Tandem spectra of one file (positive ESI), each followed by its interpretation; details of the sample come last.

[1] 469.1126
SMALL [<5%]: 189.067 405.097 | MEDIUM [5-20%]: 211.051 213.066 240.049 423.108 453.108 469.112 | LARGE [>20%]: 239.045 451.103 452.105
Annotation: Ion C25H17N4O6+, likely [M+H]+ of C25H16N4O6; structure open. Class: Diazanaphthalenes. Observed at 9.1 min.
Structure candidates for C25H16N4O6 [M+H]+, most likely first: O=C(O)c1cc2c(c3nc4c(=O)cccc-4[nH]c13)C1Cc3[nH]c4cccc(=O)c-4nc3C(O)C1O2: 0.11; O=C(O)c1cc2c(c3nc4cccc(O)c4nc13)C1Cc3nc4c(O)cccc4nc3C(O2)C1O: 0.09; Baraphenazine G, O=C(O)c1cc2c(c3nc4cccc(O)c4nc13)C1Cc3nc4cccc(O)c4nc3C(O)(C1)O2: 0.07; Baraphenazine F, O=C(O)c1ccc(O)c2nc3c4c(ccc3nc12)C1Cc2nc3cccc(O)c3nc2C(O4)C1O: 0.05; O=C(O)c1cc2c(c3nc4c(O)cccc4nc13)C1Cc3nc4cccc(O)c4nc3C(O2)C1O: 0.04; not listed: 0.64
Assigned peaks: m/z 469.112 precursor; m/z 451.103 C25H15N4O5+ (H2O lost); m/z 423.108 C24H15N4O4+ (CH2O2 lost); m/z 239.045 C13H7N2O3+; m/z 213.066 C12H9N2O2+; m/z 211.051 C12H7N2O2+

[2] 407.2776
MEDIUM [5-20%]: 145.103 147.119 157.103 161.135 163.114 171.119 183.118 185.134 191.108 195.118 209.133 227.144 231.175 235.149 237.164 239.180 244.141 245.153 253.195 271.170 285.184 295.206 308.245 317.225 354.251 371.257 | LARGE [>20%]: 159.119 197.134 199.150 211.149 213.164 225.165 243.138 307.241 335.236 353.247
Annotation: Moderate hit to 3-alpha-7-beta-12-keto, CC(CCC(=O)O)C1CCC2C3C(O)CC4CC(O)CCC4(C)C3CC(=O)C12C; C24H38O5 as [M+H]+. The formula is firmer than the structure. Observed at 9.6 min.
Assigned peaks: m/z 371.257 C24H35O3+ (2 H2O lost); m/z 353.247 C24H33O2+ (3 H2O lost); m/z 335.236 C24H31O+ (H8O4 lost); m/z 317.225 C24H29+ (H10O5 lost); m/z 307.241 C23H31+; m/z 295.206 C21H27O+; m/z 245.153 C16H21O2+; m/z 231.175 C16H23O+; m/z 213.164 C16H21+; m/z 211.149 C16H19+; m/z 209.133 C16H17+; m/z 199.150 C15H19+; m/z 197.134 C15H17+; m/z 191.108 C12H15O2+; m/z 185.134 C14H17+; m/z 183.118 C14H15+; m/z 171.119 C13H15+; m/z 163.114 C11H15O+; m/z 159.119 C12H15+; m/z 157.103 C12H13+; m/z 145.103 C11H13+

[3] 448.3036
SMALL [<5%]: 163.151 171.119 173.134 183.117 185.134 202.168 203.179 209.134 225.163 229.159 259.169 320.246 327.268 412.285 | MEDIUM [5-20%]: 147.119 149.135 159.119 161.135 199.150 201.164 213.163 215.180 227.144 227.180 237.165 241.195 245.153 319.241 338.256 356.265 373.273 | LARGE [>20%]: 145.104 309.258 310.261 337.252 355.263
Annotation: Composition C26H42NO5+; not identified further. Observed at 9.6 min.
Assigned peaks: m/z 373.273 C24H37O3+ (C2H5NO2 lost); m/z 355.263 C24H35O2+ (C2H7NO3 lost); m/z 337.252 C24H33O+; m/z 327.268 C23H35O+; m/z 319.241 C24H31+; m/z 309.258 C23H33+; m/z 259.169 C17H23O2+; m/z 245.153 C16H21O2+; m/z 241.195 C18H25+; m/z 237.165 C18H21+; m/z 229.159 C16H21O+; m/z 227.180 C17H23+; m/z 227.144 C16H19O+; m/z 215.180 C16H23+; m/z 213.163 C16H21+; m/z 209.134 C16H17+; m/z 203.179 C15H23+; m/z 201.164 C15H21+; m/z 199.150 C15H19+; m/z 185.134 C14H17+; m/z 171.119 C13H15+; m/z 159.119 C12H15+; m/z 147.119 C11H15+

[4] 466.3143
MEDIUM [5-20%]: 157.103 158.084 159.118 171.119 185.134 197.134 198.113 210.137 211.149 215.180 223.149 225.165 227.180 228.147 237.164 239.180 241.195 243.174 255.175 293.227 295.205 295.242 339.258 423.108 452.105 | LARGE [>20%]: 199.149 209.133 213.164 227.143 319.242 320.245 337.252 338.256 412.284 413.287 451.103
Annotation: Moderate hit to glycocholic acid, CC(CCC(=O)NCC(=O)O)C1CCC2C3C(O)CC4CC(O)CCC4(C)C3CC(O)C12C; C26H43NO6 as [M+H]+. The formula is firmer than the structure. Observed at 9.8 min.
Assigned peaks: m/z 412.284 C26H38NO3+ (3 H2O lost); m/z 337.252 C24H33O+; m/z 319.242 C24H31+; m/z 243.174 C17H23O+; m/z 241.195 C18H25+; m/z 239.180 C18H23+; m/z 237.164 C18H21+; m/z 227.180 C17H23+; m/z 227.143 C16H19O+; m/z 225.165 C17H21+; m/z 223.149 C17H19+; m/z 213.164 C16H21+; m/z 211.149 C16H19+; m/z 209.133 C16H17+; m/z 199.149 C15H19+; m/z 197.134 C15H17+; m/z 185.134 C14H17+; m/z 171.119 C13H15+; m/z 159.118 C12H15+; m/z 158.084 C7H12NO3+; m/z 157.103 C12H13+

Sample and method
Sample origin: Streptomyces
Acquired on: Bruker maXis ESI Quadrupole TOF
Medium: YPM agar
Extract: methanol, solid phase extraction
Material: agar culture extract
